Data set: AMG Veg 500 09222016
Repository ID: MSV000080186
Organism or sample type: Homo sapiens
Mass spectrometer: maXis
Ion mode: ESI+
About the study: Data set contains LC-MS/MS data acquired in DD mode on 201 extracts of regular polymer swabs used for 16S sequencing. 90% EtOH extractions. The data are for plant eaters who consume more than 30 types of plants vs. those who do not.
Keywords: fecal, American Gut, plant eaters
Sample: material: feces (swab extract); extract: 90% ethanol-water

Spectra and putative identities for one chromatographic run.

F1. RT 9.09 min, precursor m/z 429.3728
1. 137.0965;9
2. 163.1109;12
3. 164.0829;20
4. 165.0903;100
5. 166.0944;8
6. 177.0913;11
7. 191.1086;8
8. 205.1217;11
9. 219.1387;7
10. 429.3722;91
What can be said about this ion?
Fragment formulas: 165.0903 C10H13O2+, 163.1109 C11H15O+. Ion C29H49O2+, likely [M+H]+ of C29H48O2; structure open. Class: Prenol lipids.
Chance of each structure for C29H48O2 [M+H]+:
- C=C(C)CCCC(C)CCCC(C)CCCC1(C)CCc2c(C)c(O)c(C)c(C)c2O1 (30%)
- C=C(C)C(CCC(C)CCCC(C)C)CCC1(C)CCc2c(C)c(O)c(C)c(C)c2O1 (3%)
- other (67%)

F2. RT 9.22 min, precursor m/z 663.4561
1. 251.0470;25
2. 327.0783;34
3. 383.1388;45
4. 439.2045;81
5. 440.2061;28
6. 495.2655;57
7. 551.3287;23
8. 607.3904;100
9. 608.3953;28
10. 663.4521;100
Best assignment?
[M+H]+ of C42H63O4P. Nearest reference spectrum Tris(2,4-di-tert-butylphenyl)phosphate, c1(C(C)(C)C)cc(C(C)(C)C)ccc1OP(=O)(Oc1ccc(C(C)(C)C)cc1C(C)(C)C)Oc1ccc(C(C)(C)C)cc1C(C)(C)C; the fit is partial, so an isomer is as likely. Belongs to Organic acids and derivatives / Organic phosphoric acids and derivatives.

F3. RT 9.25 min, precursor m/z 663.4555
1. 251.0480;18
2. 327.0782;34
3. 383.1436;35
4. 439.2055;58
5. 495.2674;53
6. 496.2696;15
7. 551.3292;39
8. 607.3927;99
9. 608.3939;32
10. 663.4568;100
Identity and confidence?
Neutral losses: C4H8 (butene) to 607.3927. Neutral formula C42H63O4P ([M+H]+); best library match Tris(2,4-di-tert-butylphenyl)phosphate, SMILES CC(C)(C)c1ccc(OP(=O)(Oc2ccc(C(C)(C)C)cc2C(C)(C)C)Oc2ccc(C(C)(C)C)cc2C(C)(C)C)c(C(C)(C)C)c1. Class: Organic phosphoric acids and derivatives.

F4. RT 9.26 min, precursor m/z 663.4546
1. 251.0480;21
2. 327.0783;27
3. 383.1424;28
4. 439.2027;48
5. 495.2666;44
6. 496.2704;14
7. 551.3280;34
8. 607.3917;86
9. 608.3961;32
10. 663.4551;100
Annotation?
Putatively Tris(2,4-di-tert-butylphenyl)phosphate (C42H63O4P, [M+H]+): CC(C)(C)c1ccc(OP(=O)(Oc2ccc(C(C)(C)C)cc2C(C)(C)C)Oc2ccc(C(C)(C)C)cc2C(C)(C)C)c(C(C)(C)C)c1 A positional isomer or stereoisomer could give the same spectrum. Compound class: Organic phosphoric acids and derivatives.

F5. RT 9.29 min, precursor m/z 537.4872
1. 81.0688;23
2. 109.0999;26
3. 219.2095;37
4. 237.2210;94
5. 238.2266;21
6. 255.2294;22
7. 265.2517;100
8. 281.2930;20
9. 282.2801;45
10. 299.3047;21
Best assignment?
Composition C34H65O4+; not identified further. Class: Fatty Acyls.

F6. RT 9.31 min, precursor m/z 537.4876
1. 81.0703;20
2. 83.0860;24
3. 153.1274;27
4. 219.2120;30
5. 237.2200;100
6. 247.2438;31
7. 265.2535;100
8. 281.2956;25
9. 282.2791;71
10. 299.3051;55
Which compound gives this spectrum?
Composition C34H65O4+; not identified further. Class: Fatty Acyls.

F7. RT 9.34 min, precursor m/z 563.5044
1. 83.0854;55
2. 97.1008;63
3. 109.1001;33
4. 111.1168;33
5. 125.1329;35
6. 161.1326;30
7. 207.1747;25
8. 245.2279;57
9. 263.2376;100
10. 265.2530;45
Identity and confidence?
Peaks explained: 265.2530 C18H33O+, 263.2376 C18H31O+, 125.1329 C9H17+, 111.1168 C8H15+, 97.1008 C7H13+, 83.0854 C6H11+. Composition C36H67O4+; not identified further. Class: Fatty Acyls.

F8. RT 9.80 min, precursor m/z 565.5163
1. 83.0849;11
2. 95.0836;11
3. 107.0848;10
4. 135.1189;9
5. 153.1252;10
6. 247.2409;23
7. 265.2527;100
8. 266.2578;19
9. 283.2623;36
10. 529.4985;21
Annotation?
Main product ions: 529.4985 C36H65O2+, 283.2623 C18H35O2+, 265.2527 C18H33O+, 247.2409 C18H31+. Composition C36H69O4+; not identified further. Class: Fatty Acyls.

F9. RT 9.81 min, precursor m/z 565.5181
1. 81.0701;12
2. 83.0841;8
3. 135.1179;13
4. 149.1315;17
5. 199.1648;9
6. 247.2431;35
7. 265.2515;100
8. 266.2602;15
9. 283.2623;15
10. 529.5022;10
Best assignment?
Composition C36H69O4+; not identified further. Class: Fatty Acyls.

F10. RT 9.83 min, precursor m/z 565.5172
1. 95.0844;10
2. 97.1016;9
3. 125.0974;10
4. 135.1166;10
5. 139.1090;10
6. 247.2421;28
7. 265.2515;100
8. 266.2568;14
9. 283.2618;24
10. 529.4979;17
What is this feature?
Main product ions: 529.4979 C36H65O2+, 283.2618 C18H35O2+, 265.2515 C18H33O+, 247.2421 C18H31+, 135.1166 C10H15+, 95.0844 C7H11+. Composition C36H69O4+; not identified further.

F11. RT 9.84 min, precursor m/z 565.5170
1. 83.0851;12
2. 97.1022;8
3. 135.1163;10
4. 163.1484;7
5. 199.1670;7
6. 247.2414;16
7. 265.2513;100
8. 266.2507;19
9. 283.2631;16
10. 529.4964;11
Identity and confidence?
Fragment formulas: 265.2513 C18H33O+, 247.2414 C18H31+. Composition C36H69O4+; not identified further. Class: Fatty Acyls.

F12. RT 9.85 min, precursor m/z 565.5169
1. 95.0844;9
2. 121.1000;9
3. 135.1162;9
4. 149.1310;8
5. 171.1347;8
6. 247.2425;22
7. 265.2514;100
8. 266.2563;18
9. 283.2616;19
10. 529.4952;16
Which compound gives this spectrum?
Composition C36H69O4+; not identified further. Class: Fatty Acyls.

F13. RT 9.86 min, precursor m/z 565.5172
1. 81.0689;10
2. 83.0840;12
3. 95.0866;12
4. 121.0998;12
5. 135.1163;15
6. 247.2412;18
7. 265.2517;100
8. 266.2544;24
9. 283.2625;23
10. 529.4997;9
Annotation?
Composition C36H69O4+; not identified further. Class: Fatty Acyls.

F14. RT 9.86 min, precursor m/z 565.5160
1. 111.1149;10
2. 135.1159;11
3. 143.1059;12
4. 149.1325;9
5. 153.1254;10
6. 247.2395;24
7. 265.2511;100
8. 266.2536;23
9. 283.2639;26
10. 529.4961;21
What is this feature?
Composition C36H69O4+; not identified further. Class: Fatty Acyls.
